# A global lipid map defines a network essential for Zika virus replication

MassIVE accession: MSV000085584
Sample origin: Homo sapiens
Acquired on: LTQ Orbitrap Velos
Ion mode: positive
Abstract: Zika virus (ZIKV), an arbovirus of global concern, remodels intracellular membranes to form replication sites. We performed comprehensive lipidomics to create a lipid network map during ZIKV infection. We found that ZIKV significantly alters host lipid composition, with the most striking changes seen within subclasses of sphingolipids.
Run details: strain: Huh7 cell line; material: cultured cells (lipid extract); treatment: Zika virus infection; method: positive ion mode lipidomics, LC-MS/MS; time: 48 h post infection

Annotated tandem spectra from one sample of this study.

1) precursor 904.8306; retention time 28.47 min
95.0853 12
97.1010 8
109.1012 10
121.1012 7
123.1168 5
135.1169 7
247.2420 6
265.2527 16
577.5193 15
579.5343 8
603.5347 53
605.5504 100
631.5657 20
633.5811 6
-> Level 3: TG 54:2 | C57H106O6 | [M+NH4]+.
Peaks: 95.0853: C7H11+ | 97.1010: C7H13+ | 109.1012: C8H13+ | 121.1012: C9H13+ | 123.1168: C9H15+ | 135.1169: C10H15+ | 247.2420: C18H31+ | 265.2527: C18H33O+ | 577.5193: C37H69O4+ | 579.5343: C37H71O4+ | 603.5347: C39H71O4+ | 605.5504: C39H73O4+ | 631.5657: C41H75O4+ | 633.5811: C41H77O4+

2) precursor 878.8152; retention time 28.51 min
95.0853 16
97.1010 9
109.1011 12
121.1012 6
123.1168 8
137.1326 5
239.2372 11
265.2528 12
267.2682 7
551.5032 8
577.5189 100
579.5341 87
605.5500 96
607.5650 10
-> Lipid: TG 52:1 (C55H104O6, [M+NH4]+).
Peaks: 95.0853: C7H11+ | 97.1010: C7H13+ | 109.1011: C8H13+ | 121.1012: C9H13+ | 123.1168: C9H15+ | 137.1326: C10H17+ | 239.2372: C16H31O+ | 265.2528: C18H33O+ | 267.2682: C18H35O+ | 551.5032: C35H67O4+ | 577.5189: C37H69O4+ | 579.5341: C37H71O4+ | 605.5500: C39H73O4+ | 607.5650: C39H75O4+

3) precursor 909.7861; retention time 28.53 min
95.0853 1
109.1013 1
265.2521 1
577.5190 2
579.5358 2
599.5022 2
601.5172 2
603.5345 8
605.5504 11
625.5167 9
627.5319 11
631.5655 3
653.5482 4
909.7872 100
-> Likely formula C57H106O6 ([M+Na]+, ion C57H106NaO6+). Likely class: Glycerolipids. (p = 0.97).
Peaks: 95.0853: C7H11+ | 109.1013: C8H13+ | 265.2521: C18H33O+ | 579.5358: C37H71O4+ | 625.5167: C39H70NaO4+ | 653.5482: C41H74NaO4+ | 909.7872: C57H106NaO6+ (precursor)

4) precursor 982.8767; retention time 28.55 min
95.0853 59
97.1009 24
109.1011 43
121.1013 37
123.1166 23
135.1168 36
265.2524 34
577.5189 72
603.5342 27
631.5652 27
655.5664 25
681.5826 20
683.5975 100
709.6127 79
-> Lipid: TG 60:5 (C63H112O6, [M+NH4]+). Sum composition; the individual chains are not resolved.
Peaks: 95.0853: C7H11+ | 97.1009: C7H13+ | 109.1011: C8H13+ | 121.1013: C9H13+ | 123.1166: C9H15+ | 135.1168: C10H15+ | 265.2524: C18H33O+ | 577.5189: C37H69O4+ | 603.5342: C39H71O4+ | 631.5652: C41H75O4+ | 655.5664: C43H75O4+ | 681.5826: C45H77O4+ | 683.5975: C45H79O4+ | 709.6127: C47H81O4+

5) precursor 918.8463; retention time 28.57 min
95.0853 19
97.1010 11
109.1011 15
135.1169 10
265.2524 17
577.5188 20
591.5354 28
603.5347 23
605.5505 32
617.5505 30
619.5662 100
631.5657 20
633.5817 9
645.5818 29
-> [M+NH4]+ of TG 55:2, C58H108O6 (rule-based lipid annotation).
Peaks: 95.0853: C7H11+ | 97.1010: C7H13+ | 109.1011: C8H13+ | 135.1169: C10H15+ | 265.2524: C18H33O+ | 577.5188: C37H69O4+ | 591.5354: C38H71O4+ | 603.5347: C39H71O4+ | 605.5505: C39H73O4+ | 617.5505: C40H73O4+ | 619.5662: C40H75O4+ | 631.5657: C41H75O4+ | 633.5817: C41H77O4+ | 645.5818: C42H77O4+

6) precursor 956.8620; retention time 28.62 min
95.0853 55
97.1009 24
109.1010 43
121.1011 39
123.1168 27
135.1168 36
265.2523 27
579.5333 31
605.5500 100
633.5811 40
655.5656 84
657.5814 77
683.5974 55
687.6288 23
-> [M+NH4]+ of TG 58:4, C61H110O6 (rule-based lipid annotation).
Peaks: 95.0853: C7H11+ | 97.1009: C7H13+ | 109.1010: C8H13+ | 121.1011: C9H13+ | 123.1168: C9H15+ | 135.1168: C10H15+ | 265.2523: C18H33O+ | 579.5333: C37H71O4+ | 605.5500: C39H73O4+ | 633.5811: C41H77O4+ | 655.5656: C43H75O4+ | 657.5814: C43H77O4+ | 683.5974: C45H79O4+ | 687.6288: C45H83O4+

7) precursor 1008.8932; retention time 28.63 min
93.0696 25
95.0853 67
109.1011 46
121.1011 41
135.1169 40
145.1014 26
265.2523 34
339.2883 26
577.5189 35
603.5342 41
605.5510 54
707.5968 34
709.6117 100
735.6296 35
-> triacylglycerol; TG 62:6; C65H114O6; [M+NH4]+.
Peaks: 93.0696: C7H9+ | 95.0853: C7H11+ | 109.1011: C8H13+ | 121.1011: C9H13+ | 135.1169: C10H15+ | 145.1014: C11H13+ | 265.2523: C18H33O+ | 339.2883: C21H39O3+ | 577.5189: C37H69O4+ | 603.5342: C39H71O4+ | 605.5510: C39H73O4+ | 707.5968: C47H79O4+ | 709.6117: C47H81O4+ | 735.6296: C49H83O4+

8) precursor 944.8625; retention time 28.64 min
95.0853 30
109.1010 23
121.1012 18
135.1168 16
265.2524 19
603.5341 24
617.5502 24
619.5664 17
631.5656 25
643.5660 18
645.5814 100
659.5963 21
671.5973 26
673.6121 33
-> triacylglycerol; TG 57:3; C60H110O6; [M+NH4]+.
Peaks: 95.0853: C7H11+ | 109.1010: C8H13+ | 121.1012: C9H13+ | 135.1168: C10H15+ | 265.2524: C18H33O+ | 603.5341: C39H71O4+ | 617.5502: C40H73O4+ | 619.5664: C40H75O4+ | 631.5656: C41H75O4+ | 643.5660: C42H75O4+ | 645.5814: C42H77O4+ | 659.5963: C43H79O4+ | 671.5973: C44H79O4+ | 673.6121: C44H81O4+

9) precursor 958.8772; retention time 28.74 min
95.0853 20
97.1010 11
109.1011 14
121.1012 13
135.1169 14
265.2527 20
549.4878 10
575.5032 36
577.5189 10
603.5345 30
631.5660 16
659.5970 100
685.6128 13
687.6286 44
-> Level 3: TG 58:3 | C61H112O6 | [M+NH4]+.
Peaks: 95.0853: C7H11+ | 97.1010: C7H13+ | 109.1011: C8H13+ | 121.1012: C9H13+ | 135.1169: C10H15+ | 265.2527: C18H33O+ | 549.4878: C35H65O4+ | 575.5032: C37H67O4+ | 577.5189: C37H69O4+ | 603.5345: C39H71O4+ | 631.5660: C41H75O4+ | 659.5970: C43H79O4+ | 685.6128: C45H81O4+ | 687.6286: C45H83O4+

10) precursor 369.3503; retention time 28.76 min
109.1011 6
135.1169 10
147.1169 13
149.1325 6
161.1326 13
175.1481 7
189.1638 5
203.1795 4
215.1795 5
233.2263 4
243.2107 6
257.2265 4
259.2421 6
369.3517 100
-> Composition C27H45+; not identified further. (p = 1.00).
Peaks: 109.1011: C8H13+ | 135.1169: C10H15+ | 147.1169: C11H15+ | 149.1325: C11H17+ | 161.1326: C12H17+ | 175.1481: C13H19+ | 189.1638: C14H21+ | 203.1795: C15H23+ | 215.1795: C16H23+ | 233.2263: C17H29+ | 243.2107: C18H27+ | 257.2265: C19H29+ | 259.2421: C19H31+ | 369.3517: C27H45+ (precursor)

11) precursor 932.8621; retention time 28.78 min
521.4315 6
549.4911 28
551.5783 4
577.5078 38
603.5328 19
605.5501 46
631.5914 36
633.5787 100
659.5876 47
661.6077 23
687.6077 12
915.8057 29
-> Composition C59H114NO6+; not identified further. (p = 1.00).
Peaks: 577.5078: C36H67NO4+• | 603.5328: C39H71O4+ | 605.5501: C39H73O4+ | 631.5914: C41H77NO3+• | 633.5787: C41H77O4+

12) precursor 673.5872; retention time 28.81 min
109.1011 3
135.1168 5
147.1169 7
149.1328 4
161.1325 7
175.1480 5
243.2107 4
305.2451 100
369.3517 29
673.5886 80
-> Likely formula C45H78O2 ([M+Na]+, ion C45H78NaO2+). (p = 0.97).
Peaks: 135.1168: C10H15+ | 147.1169: C11H15+ | 161.1325: C12H17+ | 175.1480: C13H19+ | 243.2107: C18H27+ | 305.2451: C18H34NaO2+ | 369.3517: C27H45+ | 673.5886: C45H78NaO2+ (precursor)

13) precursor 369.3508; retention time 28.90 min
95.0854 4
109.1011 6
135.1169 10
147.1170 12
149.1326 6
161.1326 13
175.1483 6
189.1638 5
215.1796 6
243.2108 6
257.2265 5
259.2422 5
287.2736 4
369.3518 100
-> Composition C27H45+; not identified further. (p = 1.00).
Peaks: 95.0854: C7H11+ | 109.1011: C8H13+ | 135.1169: C10H15+ | 147.1170: C11H15+ | 149.1326: C11H17+ | 161.1326: C12H17+ | 175.1483: C13H19+ | 189.1638: C14H21+ | 215.1796: C16H23+ | 243.2108: C18H27+ | 257.2265: C19H29+ | 259.2422: C19H31+ | 287.2736: C21H35+ (C6H10 lost) | 369.3518: C27H45+ (precursor)

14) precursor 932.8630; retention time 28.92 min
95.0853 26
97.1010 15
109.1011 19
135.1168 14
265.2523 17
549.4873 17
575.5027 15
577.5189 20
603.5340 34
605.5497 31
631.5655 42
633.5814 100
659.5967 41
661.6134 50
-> triacylglycerol; TG 56:2; C59H110O6; [M+NH4]+.
Peaks: 95.0853: C7H11+ | 97.1010: C7H13+ | 109.1011: C8H13+ | 135.1168: C10H15+ | 265.2523: C18H33O+ | 549.4873: C35H65O4+ | 575.5027: C37H67O4+ | 577.5189: C37H69O4+ | 603.5340: C39H71O4+ | 605.5497: C39H73O4+ | 631.5655: C41H75O4+ | 633.5814: C41H77O4+ | 659.5967: C43H79O4+ | 661.6134: C43H81O4+

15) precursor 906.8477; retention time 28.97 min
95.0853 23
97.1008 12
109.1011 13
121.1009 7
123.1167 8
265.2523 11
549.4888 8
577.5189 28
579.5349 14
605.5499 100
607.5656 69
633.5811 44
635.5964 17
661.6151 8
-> Lipid: TG 54:1 (C57H108O6, [M+NH4]+). Only the total of carbons and double bonds is known.
Peaks: 95.0853: C7H11+ | 97.1008: C7H13+ | 109.1011: C8H13+ | 121.1009: C9H13+ | 123.1167: C9H15+ | 265.2523: C18H33O+ | 549.4888: C35H65O4+ | 577.5189: C37H69O4+ | 579.5349: C37H71O4+ | 605.5499: C39H73O4+ | 607.5656: C39H75O4+ | 633.5811: C41H77O4+ | 635.5964: C41H79O4+ | 661.6151: C43H81O4+

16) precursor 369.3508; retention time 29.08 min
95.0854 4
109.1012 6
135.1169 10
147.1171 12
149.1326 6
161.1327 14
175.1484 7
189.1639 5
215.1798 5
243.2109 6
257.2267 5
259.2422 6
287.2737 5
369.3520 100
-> Composition C27H45+; not identified further. Possibly formed in the source. (p = 1.00).
Peaks: 95.0854: C7H11+ | 109.1012: C8H13+ | 135.1169: C10H15+ | 147.1171: C11H15+ | 149.1326: C11H17+ | 161.1327: C12H17+ | 175.1484: C13H19+ | 189.1639: C14H21+ | 215.1798: C16H23+ | 243.2109: C18H27+ | 257.2267: C19H29+ | 259.2422: C19H31+ | 287.2737: C21H35+ (C6H10 lost) | 369.3520: C27H45+ (precursor)

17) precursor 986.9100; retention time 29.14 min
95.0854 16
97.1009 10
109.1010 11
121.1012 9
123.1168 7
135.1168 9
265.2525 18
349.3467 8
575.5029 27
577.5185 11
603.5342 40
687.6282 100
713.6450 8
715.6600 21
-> Level 3: TG 60:3 | C63H116O6 | [M+NH4]+.
Peaks: 95.0854: C7H11+ | 97.1009: C7H13+ | 109.1010: C8H13+ | 121.1012: C9H13+ | 123.1168: C9H15+ | 135.1168: C10H15+ | 265.2525: C18H33O+ | 349.3467: C24H45O+ | 575.5029: C37H67O4+ | 577.5185: C37H69O4+ | 603.5342: C39H71O4+ | 687.6282: C45H83O4+ | 713.6450: C47H85O4+ | 715.6600: C47H87O4+

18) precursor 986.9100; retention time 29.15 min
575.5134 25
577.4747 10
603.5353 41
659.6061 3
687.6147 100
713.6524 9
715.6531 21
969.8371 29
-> Composition C63H120NO6+; not identified further. (p = 1.00).
Peaks: 603.5353: C39H71O4+ | 687.6147: C44H81NO4+•

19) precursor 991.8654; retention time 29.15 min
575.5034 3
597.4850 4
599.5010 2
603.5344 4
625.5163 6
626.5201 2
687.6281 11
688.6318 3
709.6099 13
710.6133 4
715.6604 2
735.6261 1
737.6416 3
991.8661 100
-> Tentative composition C63H116NaO6+.
Peaks: 575.5034: C37H67O4+ | 735.6261: C47H84NaO4+ | 991.8661: C63H116NaO6+ (precursor)

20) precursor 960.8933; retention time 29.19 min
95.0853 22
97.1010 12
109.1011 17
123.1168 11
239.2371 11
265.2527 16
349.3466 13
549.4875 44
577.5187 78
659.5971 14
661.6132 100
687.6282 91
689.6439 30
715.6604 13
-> Level 3: TG 58:2 | C61H114O6 | [M+NH4]+. Sum composition; the individual chains are not resolved.
Peaks: 95.0853: C7H11+ | 97.1010: C7H13+ | 109.1011: C8H13+ | 123.1168: C9H15+ | 239.2371: C16H31O+ | 265.2527: C18H33O+ | 349.3466: C24H45O+ | 549.4875: C35H65O4+ | 577.5187: C37H69O4+ | 659.5971: C43H79O4+ | 661.6132: C43H81O4+ | 687.6282: C45H83O4+ | 689.6439: C45H85O4+ | 715.6604: C47H87O4+

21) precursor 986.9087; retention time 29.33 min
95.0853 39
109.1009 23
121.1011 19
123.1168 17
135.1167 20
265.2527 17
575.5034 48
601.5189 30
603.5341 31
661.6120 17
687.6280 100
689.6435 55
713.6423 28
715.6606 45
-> Lipid: TG 60:3 (C63H116O6, [M+NH4]+).
Peaks: 95.0853: C7H11+ | 109.1009: C8H13+ | 121.1011: C9H13+ | 123.1168: C9H15+ | 135.1167: C10H15+ | 265.2527: C18H33O+ | 575.5034: C37H67O4+ | 601.5189: C39H69O4+ | 603.5341: C39H71O4+ | 661.6120: C43H81O4+ | 687.6280: C45H83O4+ | 689.6435: C45H85O4+ | 713.6423: C47H85O4+ | 715.6606: C47H87O4+

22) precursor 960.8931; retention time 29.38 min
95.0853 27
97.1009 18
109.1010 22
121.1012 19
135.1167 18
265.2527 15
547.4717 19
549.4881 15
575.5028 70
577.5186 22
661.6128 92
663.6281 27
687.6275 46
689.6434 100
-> Lipid: TG 58:2 (C61H114O6, [M+NH4]+).
Peaks: 95.0853: C7H11+ | 97.1009: C7H13+ | 109.1010: C8H13+ | 121.1012: C9H13+ | 135.1167: C10H15+ | 265.2527: C18H33O+ | 547.4717: C35H63O4+ | 549.4881: C35H65O4+ | 575.5028: C37H67O4+ | 577.5186: C37H69O4+ | 661.6128: C43H81O4+ | 663.6281: C43H83O4+ | 687.6275: C45H83O4+ | 689.6434: C45H85O4+

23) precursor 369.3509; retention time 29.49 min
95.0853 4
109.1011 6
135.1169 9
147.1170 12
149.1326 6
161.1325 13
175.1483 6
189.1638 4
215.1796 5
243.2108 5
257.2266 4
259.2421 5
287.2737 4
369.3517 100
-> Composition C27H45+; not identified further. Likely class: Steroids and steroid derivatives. (p = 1.00).
Peaks: 95.0853: C7H11+ | 109.1011: C8H13+ | 135.1169: C10H15+ | 147.1170: C11H15+ | 149.1326: C11H17+ | 161.1325: C12H17+ | 175.1483: C13H19+ | 189.1638: C14H21+ | 215.1796: C16H23+ | 243.2108: C18H27+ | 257.2266: C19H29+ | 259.2421: C19H31+ | 287.2737: C21H35+ (C6H10 lost) | 369.3517: C27H45+ (precursor)

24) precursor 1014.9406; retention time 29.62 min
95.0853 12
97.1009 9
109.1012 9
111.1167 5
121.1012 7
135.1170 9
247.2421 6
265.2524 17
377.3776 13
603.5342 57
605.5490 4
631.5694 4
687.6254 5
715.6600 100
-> triacylglycerol; TG 62:3; C65H120O6; [M+NH4]+.
Peaks: 95.0853: C7H11+ | 97.1009: C7H13+ | 109.1012: C8H13+ | 111.1167: C8H15+ | 121.1012: C9H13+ | 135.1170: C10H15+ | 247.2421: C18H31+ | 265.2524: C18H33O+ | 377.3776: C26H49O+ | 603.5342: C39H71O4+ | 605.5490: C39H73O4+ | 687.6254: C45H83O4+ | 715.6600: C47H87O4+

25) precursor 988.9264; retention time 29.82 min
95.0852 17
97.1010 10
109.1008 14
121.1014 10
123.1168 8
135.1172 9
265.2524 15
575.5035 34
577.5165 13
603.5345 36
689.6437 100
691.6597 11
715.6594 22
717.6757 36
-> Lipid: TG 60:2 (C63H118O6, [M+NH4]+).
Peaks: 95.0852: C7H11+ | 97.1010: C7H13+ | 109.1008: C8H13+ | 121.1014: C9H13+ | 123.1168: C9H15+ | 135.1172: C10H15+ | 265.2524: C18H33O+ | 575.5035: C37H67O4+ | 577.5165: C37H69O4+ | 603.5345: C39H71O4+ | 689.6437: C45H85O4+ | 691.6597: C45H87O4+ | 715.6594: C47H87O4+ | 717.6757: C47H89O4+

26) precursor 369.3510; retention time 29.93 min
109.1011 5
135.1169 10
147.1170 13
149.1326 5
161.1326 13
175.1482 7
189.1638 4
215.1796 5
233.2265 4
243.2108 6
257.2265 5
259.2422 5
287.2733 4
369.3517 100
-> Composition C27H45+; not identified further. (p = 1.00).
Peaks: 109.1011: C8H13+ | 135.1169: C10H15+ | 147.1170: C11H15+ | 149.1326: C11H17+ | 161.1326: C12H17+ | 175.1482: C13H19+ | 189.1638: C14H21+ | 215.1796: C16H23+ | 233.2265: C17H29+ | 243.2108: C18H27+ | 257.2265: C19H29+ | 259.2422: C19H31+ | 287.2733: C21H35+ (C6H10 lost) | 369.3517: C27H45+ (precursor)

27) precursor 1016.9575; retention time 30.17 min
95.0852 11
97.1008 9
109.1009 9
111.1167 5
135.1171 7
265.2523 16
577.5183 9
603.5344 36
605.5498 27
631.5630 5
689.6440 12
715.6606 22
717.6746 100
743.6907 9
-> Lipid: TG 62:2 (C65H122O6, [M+NH4]+).
Peaks: 95.0852: C7H11+ | 97.1008: C7H13+ | 109.1009: C8H13+ | 111.1167: C8H15+ | 135.1171: C10H15+ | 265.2523: C18H33O+ | 577.5183: C37H69O4+ | 603.5344: C39H71O4+ | 605.5498: C39H73O4+ | 631.5630: C41H75O4+ | 689.6440: C45H85O4+ | 715.6606: C47H87O4+ | 717.6746: C47H89O4+ | 743.6907: C49H91O4+

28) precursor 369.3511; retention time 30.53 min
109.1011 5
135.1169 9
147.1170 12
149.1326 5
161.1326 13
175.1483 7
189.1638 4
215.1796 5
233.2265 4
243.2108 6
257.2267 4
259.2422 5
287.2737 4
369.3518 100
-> Composition C27H45+; not identified further. Likely class: Steroids and steroid derivatives. (p = 1.00).
Peaks: 109.1011: C8H13+ | 135.1169: C10H15+ | 147.1170: C11H15+ | 149.1326: C11H17+ | 161.1326: C12H17+ | 175.1483: C13H19+ | 189.1638: C14H21+ | 215.1796: C16H23+ | 233.2265: C17H29+ | 243.2108: C18H27+ | 257.2267: C19H29+ | 259.2422: C19H31+ | 287.2737: C21H35+ (C6H10 lost) | 369.3518: C27H45+ (precursor)

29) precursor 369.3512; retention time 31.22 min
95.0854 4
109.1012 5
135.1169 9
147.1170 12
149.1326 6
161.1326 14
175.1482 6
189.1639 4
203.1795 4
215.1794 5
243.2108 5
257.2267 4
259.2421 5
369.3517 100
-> Composition C27H45+; not identified further. Likely class: Steroids and steroid derivatives. (p = 1.00).
Peaks: 95.0854: C7H11+ | 109.1012: C8H13+ | 135.1169: C10H15+ | 147.1170: C11H15+ | 149.1326: C11H17+ | 161.1326: C12H17+ | 175.1482: C13H19+ | 189.1639: C14H21+ | 203.1795: C15H23+ | 215.1794: C16H23+ | 243.2108: C18H27+ | 257.2267: C19H29+ | 259.2421: C19H31+ | 369.3517: C27H45+ (precursor)
